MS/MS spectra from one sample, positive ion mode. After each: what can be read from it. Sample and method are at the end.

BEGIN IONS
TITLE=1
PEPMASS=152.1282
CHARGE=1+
117.091 54 C6H13O2+ (loss of H2O + NH3)
125.051 24
135.101 100 C6H15O3+ (loss of NH3)
146.024 30
END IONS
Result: The ion is C6H18NO3+. Confidence 0.93. tR 1.0 min.

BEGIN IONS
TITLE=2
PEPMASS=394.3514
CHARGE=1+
89.060 15
113.132 6 C8H17+
133.087 16
151.096 15 C6H15O4+
177.115 7
195.122 18 C8H19O5+ (loss of C13H29N)
205.035 4
271.263 7
333.298 34 C19H41O4+ (loss of C2H7NO)
334.306 8
377.325 100 C21H45O5+ (loss of NH3)
378.329 16
394.355 15 precursor
END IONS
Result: Ion C21H48NO5+, likely [M+NH4]+ of C21H44O5; structure open. Confidence 0.95. tR 7.1 min.
Possible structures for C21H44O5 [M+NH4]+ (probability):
2-[2-[2-(2-tridecoxyethoxy)ethoxy]ethoxy]ethanol, CCCCCCCCCCCCCOCCOCCOCCOCCO 24%
2-[2-[2-[2-(11-methyldodecoxy)ethoxy]ethoxy]ethoxy]ethanol, CC(C)CCCCCCCCCCOCCOCCOCCOCCO 10%
CCCCCCCCCC(C)CCOCCOCCOCCOCCO (in silico) 3%
none of these 63%

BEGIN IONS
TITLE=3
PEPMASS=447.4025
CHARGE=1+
77.060 3 C3H9O2+
85.103 3
89.060 9
97.098 3
99.118 5 C7H15+
111.117 3 C8H15+
113.134 7
117.090 16 C6H13O2+
125.135 3
127.147 5 C9H19+
133.089 7
135.100 2
137.133 3 C10H17+
141.166 16
142.167 2
149.132 4 C11H17+
151.096 3 C6H15O4+
175.132 9 C9H19O3+
176.140 3
177.116 3
193.146 2
193.193 2 C14H25+
195.121 13 C8H19O5+
197.225 33 C14H29+
198.229 5
255.268 31 C17H35O+ (loss of C9H20O4)
256.272 5
313.309 42 C20H41O2+ (loss of C6H14O3)
314.311 10
427.394 2
429.397 5
430.414 3
445.245 4
445.330 2
445.350 3
447.401 100 precursor
END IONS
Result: Ion C26H55O5+, likely [M+H]+ of C26H54O5; structure open. Likely class: Organooxygen compounds. Confidence 0.93. tR 8.6 min.
Possible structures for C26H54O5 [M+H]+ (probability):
CCCCCCCCCCCCCCOCC(C)OCC(C)OCC(C)OCC(C)O (in silico) 9%
CCCCCCCCCCC(CCC)OC(C)COC(C)COC(C)COC(C)CO 5%
none of these 86%

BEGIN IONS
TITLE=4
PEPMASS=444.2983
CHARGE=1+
89.060 8 C4H9O2+
95.086 7 C7H11+
151.095 8 C6H15O4+
201.051 4
347.314 100 C20H43O4+ (loss of H3NO3S)
348.321 20
364.346 21
END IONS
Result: Ion C20H46NO7S+, likely [M+NH4]+ of C20H42O7S; structure open. Likely class: Organic sulfuric acids and derivatives. Confidence 0.94. tR 6.6 min.
Possible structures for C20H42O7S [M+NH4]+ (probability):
2-[2-(2-tetradecoxyethoxy)ethoxy]ethyl hydrogen sulfate, CCCCCCCCCCCCCCOCCOCCOCCOS(=O)(=O)O 50%
none of these 50%

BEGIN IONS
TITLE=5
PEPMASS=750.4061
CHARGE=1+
101.093 5
117.092 4 C6H13O2+
157.122 10 C9H17O2+
174.148 6 C9H20NO2+
175.134 4 C7H16FN4+
180.117 4 C11H15FN+
189.169 5
233.170 8
255.230 13
281.252 4 C13H31F2N4+
299.034 7
323.287 6
331.143 10
576.001 9
637.273 5
653.325 8
693.359 13
694.356 6
695.344 8
708.006 5
709.381 100 C40H47F2N8O2+ (loss of C2H3N)
710.389 30
711.376 56
712.378 21
747.479 6
750.405 6 precursor
END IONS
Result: Precursor ion composition C42H50F2N9O2+; no structure assigned. tR 9.4 min.

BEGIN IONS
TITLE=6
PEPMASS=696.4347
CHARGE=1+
87.046 2
89.061 6
117.097 1
131.072 1
133.087 12 C6H13O3+
134.089 2
147.101 1 C7H15O3+
163.040 1 C9H7O3+
175.098 3
176.106 1 C11H14NO+
177.111 12 C8H17O4+
195.120 1
202.160 1 C14H20N+
219.112 1
221.139 1 C10H21O5+
240.043 1
265.166 3 C12H25O6+
276.973 1
283.165 1
309.184 1 C21H25O2+
310.199 2
321.073 1
338.158 2 C17H24NO6+
353.213 1
360.988 1
387.216 1
396.262 1
397.251 2
402.158 1
459.287 1
584.012 2
679.405 20 C30H63O16+ (loss of NH3)
680.407 7
681.409 1
694.356 1
696.432 100 precursor
END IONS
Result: The ion is C30H66NO16+. Confidence 0.99. tR 3.1 min.

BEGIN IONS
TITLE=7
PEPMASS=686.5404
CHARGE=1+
85.103 1
89.060 4 C4H9O2+
111.117 1 C8H15+
113.130 1
117.092 1
125.133 1 C9H17+
127.148 1 C9H19+
133.087 14
134.087 1
167.184 1
174.001 1
177.112 8 C8H17O4+
179.131 1
211.242 2 C15H31+
221.139 2 C10H21O5+
239.149 1 C10H23O6+
255.265 1
265.170 1
266.178 1
299.293 4 C19H39O2+
327.207 1
343.321 1 C21H43O3+
344.317 1 C20H42NO3+
355.282 1 C21H39O4+
397.236 1
459.282 1 C20H43O11+
460.282 1
603.443 4
604.443 3
605.447 1
625.486 3 C33H69O10+ (loss of C2H7NO)
650.419 1
666.374 1
669.513 12 C35H73O11+ (loss of NH3)
670.515 3
686.540 100 precursor
END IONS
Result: The ion is C35H76NO11+. Confidence 0.99. tR 7.6 min.

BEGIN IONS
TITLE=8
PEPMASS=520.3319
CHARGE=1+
89.059 7 C4H9O2+ (piece *CCOCCO)
131.074 4
133.087 22 C6H13O3+ (piece *CCOCCOCCO)
151.037 2 C8H7O3+
157.065 3 C11H9O+
175.094 5
177.115 9
178.115 2
191.076 3
219.092 2
221.158 2
228.906 2
229.016 2
229.933 3
237.123 2
239.151 4
265.155 2
265.173 2
266.167 2
283.171 4 C19H23O2+
285.065 2
305.180 2
309.192 3
327.214 3
345.234 2
397.247 3
459.295 2
503.306 48 C22H47O12+ (loss of NH3)
504.311 21
505.251 2
505.321 3
517.227 8
517.283 4
518.225 9
518.307 3
520.332 100 precursor
END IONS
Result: [M+NH4]+ of C22H46O12: undecaethylene glycol, OCCOCCOCCOCCOCCOCCOCCOCCOCCOCCOCCO. Confidence 0.98. tR 2.7 min.
Possible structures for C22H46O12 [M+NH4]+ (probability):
undecaethylene glycol, OCCOCCOCCOCCOCCOCCOCCOCCOCCOCCOCCO 98%
none of these 2%

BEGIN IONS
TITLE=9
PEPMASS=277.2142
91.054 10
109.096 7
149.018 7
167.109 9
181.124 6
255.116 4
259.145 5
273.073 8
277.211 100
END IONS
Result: Unassigned. tR 7.2 min.

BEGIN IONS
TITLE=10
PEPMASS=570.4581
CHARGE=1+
85.099 2
87.046 2
89.057 5
99.117 2 C7H15+
101.064 2
127.145 3
133.084 17
135.092 1
159.101 2 C8H15O3+
166.089 2
177.112 15 C8H17O4+
184.214 2
188.097 1
195.123 2 C8H19O5+
215.129 4
221.137 3 C10H21O5+
227.236 2 C15H31O+
239.147 2 C10H23O6+
256.165 1
271.263 3 C17H35O2+
272.250 2
283.176 3 C12H27O7+
283.264 2 C18H35O2+
311.292 3 C20H39O2+
315.283 3
327.199 3 C14H31O8+
371.230 8 C16H35O9+ (loss of C13H29N)
465.379 2 C25H53O7+ (loss of C4H11NO2)
491.413 1
509.405 15 C27H57O8+ (loss of C2H7NO)
510.403 7 C26H56NO8+ (loss of C3H8O)
553.321 2
553.427 27 C29H61O9+ (loss of NH3)
554.435 9
555.441 4
570.455 100 precursor
END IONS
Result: The ion is C29H64NO9+. Confidence 0.97. tR 7.0 min.

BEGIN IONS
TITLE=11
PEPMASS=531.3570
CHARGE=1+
95.088 5
97.061 5
117.090 5
133.081 8
161.132 7 C12H17+
199.170 11
227.184 4
245.103 4
251.047 6
279.077 100 C14H16O4P+
280.084 12
307.108 29 C16H20O4P+
308.116 13
335.137 26
336.144 9
343.293 6
345.214 7
363.172 36 C20H28O4P+ (loss of C12H24)
364.157 5
367.267 4
379.822 4
391.199 8
392.196 5
419.233 82 C24H36O4P+ (loss of C8H16)
420.234 15
469.804 4
475.294 52 C28H44O4P+ (loss of C4H8)
476.295 11
510.500 7
513.458 4
529.390 6
END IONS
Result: Ion C32H52O4P+, likely [M+H]+ of C32H51O4P; structure open. Confidence 0.94. tR 9.3 min.
Possible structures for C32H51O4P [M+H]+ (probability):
CCOP(=O)(Oc1c(C(C)(C)C)cc(C)cc1C(C)(C)C)Oc1c(C(C)(C)C)cc(C)cc1C(C)(C)C (in silico) 9%
bis(2,4-ditert-butyl-6-methylphenyl) ethyl phosphate, CCOP(=O)(Oc1c(C)cc(C(C)(C)C)cc1C(C)(C)C)Oc1c(C)cc(C(C)(C)C)cc1C(C)(C)C 8%
none of these 83%

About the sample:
Species: Homo sapiens
Acquired on: maXis
Preparation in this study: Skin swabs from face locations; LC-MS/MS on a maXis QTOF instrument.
Run details: time: day 14, 84 hours after use; treatment: Colgate facial cleanser; material: facial skin swab
Data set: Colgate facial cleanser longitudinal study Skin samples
